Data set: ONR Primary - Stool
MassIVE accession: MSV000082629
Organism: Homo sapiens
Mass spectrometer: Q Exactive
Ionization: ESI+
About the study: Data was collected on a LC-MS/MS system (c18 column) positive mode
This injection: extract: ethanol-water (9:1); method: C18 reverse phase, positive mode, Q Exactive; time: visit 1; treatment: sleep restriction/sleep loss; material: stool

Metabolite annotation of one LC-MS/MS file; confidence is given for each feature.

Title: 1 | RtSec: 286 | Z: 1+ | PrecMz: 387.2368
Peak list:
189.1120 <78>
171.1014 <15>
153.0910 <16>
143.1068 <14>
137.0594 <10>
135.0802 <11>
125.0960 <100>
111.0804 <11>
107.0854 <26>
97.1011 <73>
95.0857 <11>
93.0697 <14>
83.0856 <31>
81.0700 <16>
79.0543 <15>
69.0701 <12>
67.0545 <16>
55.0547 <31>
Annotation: Composition C20H35O7+; not identified further. Estimated probability 1.00.
Annotated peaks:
m/z 189.1120 C9H17O4+ (C11H18O3 lost)
m/z 171.1014 C9H15O3+
m/z 153.0910 C9H13O2+
m/z 143.1068 C8H15O2+
m/z 137.0594 C8H9O2+
m/z 111.0804 C7H11O+
m/z 107.0854 C8H11+
m/z 97.1011 C7H13+
m/z 95.0857 C7H11+
m/z 93.0697 C7H9+
m/z 83.0856 C6H11+
m/z 81.0700 C6H9+
m/z 79.0543 C6H7+
m/z 69.0701 C5H9+
m/z 67.0545 C5H7+
m/z 55.0547 C4H7+

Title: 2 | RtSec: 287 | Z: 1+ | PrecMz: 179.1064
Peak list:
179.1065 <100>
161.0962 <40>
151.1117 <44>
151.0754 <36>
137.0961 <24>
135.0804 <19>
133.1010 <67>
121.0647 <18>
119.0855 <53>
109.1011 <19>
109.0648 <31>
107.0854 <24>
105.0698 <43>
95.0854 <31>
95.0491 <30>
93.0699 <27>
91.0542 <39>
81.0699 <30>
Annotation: Composition C11H15O2+; not identified further. Estimated probability 1.00.
Annotated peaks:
m/z 179.1065 C11H15O2+ precursor
m/z 161.0962 C11H13O+ (H2O lost)
m/z 151.1117 C10H15O+ (CO lost)
m/z 151.0754 C9H11O2+ (C2H4 lost)
m/z 137.0961 C9H13O+ (C2H2O lost)
m/z 133.1010 C10H13+ (CH2O2 lost)
m/z 121.0647 C8H9O+ (C3H6O lost)
m/z 119.0855 C9H11+ (C2H4O2 lost)
m/z 109.1011 C8H13+ (C3H2O2 lost)
m/z 109.0648 C7H9O+ (C4H6O lost)
m/z 107.0854 C8H11+ (C3H4O2 lost)
m/z 105.0698 C8H9+ (C3H6O2 lost)
m/z 95.0854 C7H11+ (C4H4O2 lost)
m/z 95.0491 C6H7O+ (C5H8O lost)
m/z 93.0699 C7H9+ (C4H6O2 lost)
m/z 91.0542 C7H7+ (C4H8O2 lost)
m/z 81.0699 C6H9+ (C5H6O2 lost)

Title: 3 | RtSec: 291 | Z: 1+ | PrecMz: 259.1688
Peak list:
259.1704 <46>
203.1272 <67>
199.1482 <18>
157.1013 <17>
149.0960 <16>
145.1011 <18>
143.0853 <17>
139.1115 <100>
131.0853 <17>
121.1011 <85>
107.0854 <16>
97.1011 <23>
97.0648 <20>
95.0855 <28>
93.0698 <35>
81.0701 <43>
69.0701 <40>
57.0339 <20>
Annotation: Composition C17H23O2+; not identified further. Estimated probability 1.00.
Annotated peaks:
m/z 259.1704 C17H23O2+ precursor
m/z 199.1482 C15H19+ (C2H4O2 lost)
m/z 157.1013 C12H13+ (C5H10O2 lost)
m/z 149.0960 C10H13O+ (C7H10O lost)
m/z 145.1011 C11H13+ (C6H10O2 lost)
m/z 143.0853 C11H11+ (C6H12O2 lost)
m/z 139.1115 C9H15O+ (C8H8O lost)
m/z 131.0853 C10H11+ (C7H12O2 lost)
m/z 107.0854 C8H11+ (C9H12O2 lost)
m/z 97.1011 C7H13+ (C10H10O2 lost)
m/z 97.0648 C6H9O+ (C11H14O lost)
m/z 95.0855 C7H11+ (C10H12O2 lost)
m/z 93.0698 C7H9+ (C10H14O2 lost)
m/z 81.0701 C6H9+ (C11H14O2 lost)
m/z 69.0701 C5H9+ (C12H14O2 lost)
m/z 57.0339 C3H5O+

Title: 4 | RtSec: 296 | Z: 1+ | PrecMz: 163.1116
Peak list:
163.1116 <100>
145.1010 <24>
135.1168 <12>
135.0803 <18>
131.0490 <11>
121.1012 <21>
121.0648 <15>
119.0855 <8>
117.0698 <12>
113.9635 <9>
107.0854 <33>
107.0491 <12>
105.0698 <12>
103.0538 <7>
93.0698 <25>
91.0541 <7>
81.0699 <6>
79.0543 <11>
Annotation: Composition C11H15O+; not identified further. Estimated probability 1.00.
Annotated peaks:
m/z 163.1116 C11H15O+ precursor
m/z 145.1010 C11H13+ (H2O lost)
m/z 135.1168 C10H15+ (CO lost)
m/z 121.0648 C8H9O+ (C3H6 lost)
m/z 119.0855 C9H11+ (C2H4O lost)
m/z 117.0698 C9H9+ (C2H6O lost)
m/z 107.0854 C8H11+ (C3H4O lost)
m/z 107.0491 C7H7O+ (C4H8 lost)
m/z 105.0698 C8H9+ (C3H6O lost)
m/z 103.0538 C8H7+ (C3H8O lost)
m/z 93.0698 C7H9+ (C4H6O lost)
m/z 91.0541 C7H7+ (C4H8O lost)
m/z 81.0699 C6H9+ (C5H6O lost)
m/z 79.0543 C6H7+ (C5H8O lost)

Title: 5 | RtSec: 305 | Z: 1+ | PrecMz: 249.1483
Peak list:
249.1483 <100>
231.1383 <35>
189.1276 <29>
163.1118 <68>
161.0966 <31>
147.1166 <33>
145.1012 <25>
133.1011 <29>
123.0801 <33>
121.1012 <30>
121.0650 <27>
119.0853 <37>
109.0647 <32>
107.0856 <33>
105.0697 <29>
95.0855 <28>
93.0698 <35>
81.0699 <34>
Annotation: Composition C15H21O3+; not identified further. Estimated probability 1.00.
Annotated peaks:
m/z 249.1483 C15H21O3+ precursor
m/z 231.1383 C15H19O2+ (H2O lost)
m/z 189.1276 C13H17O+ (C2H4O2 lost)
m/z 163.1118 C11H15O+ (C4H6O2 lost)
m/z 161.0966 C11H13O+ (C4H8O2 lost)
m/z 147.1166 C11H15+ (C4H6O3 lost)
m/z 145.1012 C11H13+ (C4H8O3 lost)
m/z 133.1011 C10H13+ (C5H8O3 lost)
m/z 121.0650 C8H9O+ (C7H12O2 lost)
m/z 119.0853 C9H11+ (C6H10O3 lost)
m/z 109.0647 C7H9O+ (C8H12O2 lost)
m/z 107.0856 C8H11+ (C7H10O3 lost)
m/z 105.0697 C8H9+ (C7H12O3 lost)
m/z 95.0855 C7H11+ (C8H10O3 lost)
m/z 93.0698 C7H9+ (C8H12O3 lost)
m/z 81.0699 C6H9+ (C9H12O3 lost)

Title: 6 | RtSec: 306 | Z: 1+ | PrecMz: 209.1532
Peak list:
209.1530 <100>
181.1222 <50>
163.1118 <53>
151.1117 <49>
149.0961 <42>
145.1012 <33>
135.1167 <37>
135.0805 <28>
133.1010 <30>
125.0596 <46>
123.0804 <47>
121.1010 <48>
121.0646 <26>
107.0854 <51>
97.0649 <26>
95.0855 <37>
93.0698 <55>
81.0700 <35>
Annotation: Composition C13H21O2+; not identified further. Estimated probability 1.00.
Annotated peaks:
m/z 209.1530 C13H21O2+ precursor
m/z 181.1222 C11H17O2+ (C2H4 lost)
m/z 163.1118 C11H15O+ (C2H6O lost)
m/z 151.1117 C10H15O+ (C3H6O lost)
m/z 149.0961 C10H13O+ (C3H8O lost)
m/z 145.1012 C11H13+ (C2H8O2 lost)
m/z 135.1167 C10H15+ (C3H6O2 lost)
m/z 133.1010 C10H13+ (C3H8O2 lost)
m/z 125.0596 C7H9O2+ (C6H12 lost)
m/z 121.0646 C8H9O+ (C5H12O lost)
m/z 107.0854 C8H11+ (C5H10O2 lost)
m/z 97.0649 C6H9O+ (C7H12O lost)
m/z 95.0855 C7H11+ (C6H10O2 lost)
m/z 93.0698 C7H9+ (C6H12O2 lost)
m/z 81.0700 C6H9+ (C7H12O2 lost)

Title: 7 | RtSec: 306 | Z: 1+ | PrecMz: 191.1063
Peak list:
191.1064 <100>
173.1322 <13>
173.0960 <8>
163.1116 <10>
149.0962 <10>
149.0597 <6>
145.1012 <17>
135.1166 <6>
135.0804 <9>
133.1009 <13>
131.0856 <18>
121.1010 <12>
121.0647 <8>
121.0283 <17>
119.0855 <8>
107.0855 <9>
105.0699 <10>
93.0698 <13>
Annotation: Composition C12H15O2+; not identified further. Estimated probability 1.00.
Annotated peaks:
m/z 191.1064 C12H15O2+ precursor
m/z 173.0960 C12H13O+ (H2O lost)
m/z 163.1116 C11H15O+ (CO lost)
m/z 149.0962 C10H13O+ (C2H2O lost)
m/z 149.0597 C9H9O2+ (C3H6 lost)
m/z 145.1012 C11H13+ (CH2O2 lost)
m/z 135.1166 C10H15+ (C2O2 lost)
m/z 133.1009 C10H13+ (C2H2O2 lost)
m/z 131.0856 C10H11+ (C2H4O2 lost)
m/z 121.0647 C8H9O+ (C4H6O lost)
m/z 121.0283 C7H5O2+ (C5H10 lost)
m/z 119.0855 C9H11+ (C3H4O2 lost)
m/z 107.0855 C8H11+ (C4H4O2 lost)
m/z 105.0699 C8H9+ (C4H6O2 lost)
m/z 93.0698 C7H9+ (C5H6O2 lost)

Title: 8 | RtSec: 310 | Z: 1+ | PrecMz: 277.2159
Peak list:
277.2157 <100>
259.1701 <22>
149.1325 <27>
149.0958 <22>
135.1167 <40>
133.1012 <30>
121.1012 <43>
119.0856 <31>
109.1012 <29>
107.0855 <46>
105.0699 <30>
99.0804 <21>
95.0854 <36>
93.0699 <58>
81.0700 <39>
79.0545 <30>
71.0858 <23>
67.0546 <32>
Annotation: Composition C18H29O2+; not identified further. Estimated probability 1.00.
Annotated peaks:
m/z 277.2157 C18H29O2+ precursor
m/z 149.1325 C11H17+ (C7H12O2 lost)
m/z 149.0958 C10H13O+ (C8H16O lost)
m/z 135.1167 C10H15+ (C8H14O2 lost)
m/z 133.1012 C10H13+ (C8H16O2 lost)
m/z 119.0856 C9H11+ (C9H18O2 lost)
m/z 109.1012 C8H13+ (C10H16O2 lost)
m/z 107.0855 C8H11+ (C10H18O2 lost)
m/z 105.0699 C8H9+ (C10H20O2 lost)
m/z 99.0804 C6H11O+ (C12H18O lost)
m/z 95.0854 C7H11+ (C11H18O2 lost)
m/z 93.0699 C7H9+ (C11H20O2 lost)
m/z 81.0700 C6H9+ (C12H20O2 lost)
m/z 79.0545 C6H7+ (C12H22O2 lost)
m/z 71.0858 C5H11+
m/z 67.0546 C5H7+

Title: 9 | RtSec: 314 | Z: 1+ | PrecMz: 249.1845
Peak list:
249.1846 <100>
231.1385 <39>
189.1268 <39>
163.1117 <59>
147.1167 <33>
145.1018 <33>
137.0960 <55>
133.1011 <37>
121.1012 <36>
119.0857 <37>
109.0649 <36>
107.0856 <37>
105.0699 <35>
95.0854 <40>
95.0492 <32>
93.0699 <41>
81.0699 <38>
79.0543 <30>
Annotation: Composition C16H25O2+; not identified further. Estimated probability 1.00.
Annotated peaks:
m/z 249.1846 C16H25O2+ precursor
m/z 189.1268 C13H17O+ (C3H8O lost)
m/z 163.1117 C11H15O+ (C5H10O lost)
m/z 147.1167 C11H15+ (C5H10O2 lost)
m/z 145.1018 C11H13+ (C5H12O2 lost)
m/z 137.0960 C9H13O+ (C7H12O lost)
m/z 133.1011 C10H13+ (C6H12O2 lost)
m/z 119.0857 C9H11+ (C7H14O2 lost)
m/z 109.0649 C7H9O+ (C9H16O lost)
m/z 107.0856 C8H11+ (C8H14O2 lost)
m/z 105.0699 C8H9+ (C8H16O2 lost)
m/z 95.0854 C7H11+ (C9H14O2 lost)
m/z 95.0492 C6H7O+ (C10H18O lost)
m/z 93.0699 C7H9+ (C9H16O2 lost)
m/z 81.0699 C6H9+ (C10H16O2 lost)
m/z 79.0543 C6H7+ (C10H18O2 lost)

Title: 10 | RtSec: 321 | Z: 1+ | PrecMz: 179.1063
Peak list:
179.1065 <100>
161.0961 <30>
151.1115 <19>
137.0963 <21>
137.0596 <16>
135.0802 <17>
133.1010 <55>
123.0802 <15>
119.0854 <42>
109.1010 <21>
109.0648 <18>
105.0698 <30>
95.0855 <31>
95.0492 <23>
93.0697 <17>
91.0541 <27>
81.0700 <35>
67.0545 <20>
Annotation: Composition C11H15O2+; not identified further. Estimated probability 1.00.
Annotated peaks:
m/z 179.1065 C11H15O2+ precursor
m/z 161.0961 C11H13O+ (H2O lost)
m/z 151.1115 C10H15O+ (CO lost)
m/z 137.0963 C9H13O+ (C2H2O lost)
m/z 137.0596 C8H9O2+ (C3H6 lost)
m/z 133.1010 C10H13+ (CH2O2 lost)
m/z 119.0854 C9H11+ (C2H4O2 lost)
m/z 109.1010 C8H13+ (C3H2O2 lost)
m/z 109.0648 C7H9O+ (C4H6O lost)
m/z 105.0698 C8H9+ (C3H6O2 lost)
m/z 95.0855 C7H11+ (C4H4O2 lost)
m/z 95.0492 C6H7O+ (C5H8O lost)
m/z 93.0697 C7H9+ (C4H6O2 lost)
m/z 91.0541 C7H7+ (C4H8O2 lost)
m/z 81.0700 C6H9+ (C5H6O2 lost)
m/z 67.0545 C5H7+ (C6H8O2 lost)

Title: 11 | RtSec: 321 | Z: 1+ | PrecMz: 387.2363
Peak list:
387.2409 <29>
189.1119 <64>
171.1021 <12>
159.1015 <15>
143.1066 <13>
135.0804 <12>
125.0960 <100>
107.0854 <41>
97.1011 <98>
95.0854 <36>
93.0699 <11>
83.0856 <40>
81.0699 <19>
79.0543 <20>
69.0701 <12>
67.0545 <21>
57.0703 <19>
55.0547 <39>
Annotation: Composition C20H35O7+; not identified further. Estimated probability 1.00.
Annotated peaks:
m/z 387.2409 C20H35O7+ precursor
m/z 189.1119 C9H17O4+ (C11H18O3 lost)
m/z 171.1021 C9H15O3+
m/z 159.1015 C8H15O3+
m/z 143.1066 C8H15O2+
m/z 107.0854 C8H11+
m/z 97.1011 C7H13+
m/z 95.0854 C7H11+
m/z 93.0699 C7H9+
m/z 83.0856 C6H11+
m/z 81.0699 C6H9+
m/z 79.0543 C6H7+
m/z 69.0701 C5H9+
m/z 67.0545 C5H7+
m/z 57.0703 C4H9+
m/z 55.0547 C4H7+

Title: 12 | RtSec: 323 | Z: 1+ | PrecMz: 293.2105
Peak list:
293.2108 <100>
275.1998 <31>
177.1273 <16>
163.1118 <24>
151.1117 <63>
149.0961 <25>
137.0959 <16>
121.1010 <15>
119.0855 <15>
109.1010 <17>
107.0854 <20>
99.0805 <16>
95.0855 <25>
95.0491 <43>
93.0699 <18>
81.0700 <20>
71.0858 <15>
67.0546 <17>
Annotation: Composition C18H29O3+; not identified further. Estimated probability 1.00.
Annotated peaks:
m/z 293.2108 C18H29O3+ precursor
m/z 275.1998 C18H27O2+ (H2O lost)
m/z 177.1273 C12H17O+ (C6H12O2 lost)
m/z 163.1118 C11H15O+ (C7H14O2 lost)
m/z 151.1117 C10H15O+ (C8H14O2 lost)
m/z 149.0961 C10H13O+ (C8H16O2 lost)
m/z 137.0959 C9H13O+ (C9H16O2 lost)
m/z 119.0855 C9H11+ (C9H18O3 lost)
m/z 109.1010 C8H13+ (C10H16O3 lost)
m/z 107.0854 C8H11+ (C10H18O3 lost)
m/z 99.0805 C6H11O+ (C12H18O2 lost)
m/z 95.0855 C7H11+ (C11H18O3 lost)
m/z 95.0491 C6H7O+ (C12H22O2 lost)
m/z 93.0699 C7H9+
m/z 81.0700 C6H9+
m/z 71.0858 C5H11+
m/z 67.0546 C5H7+
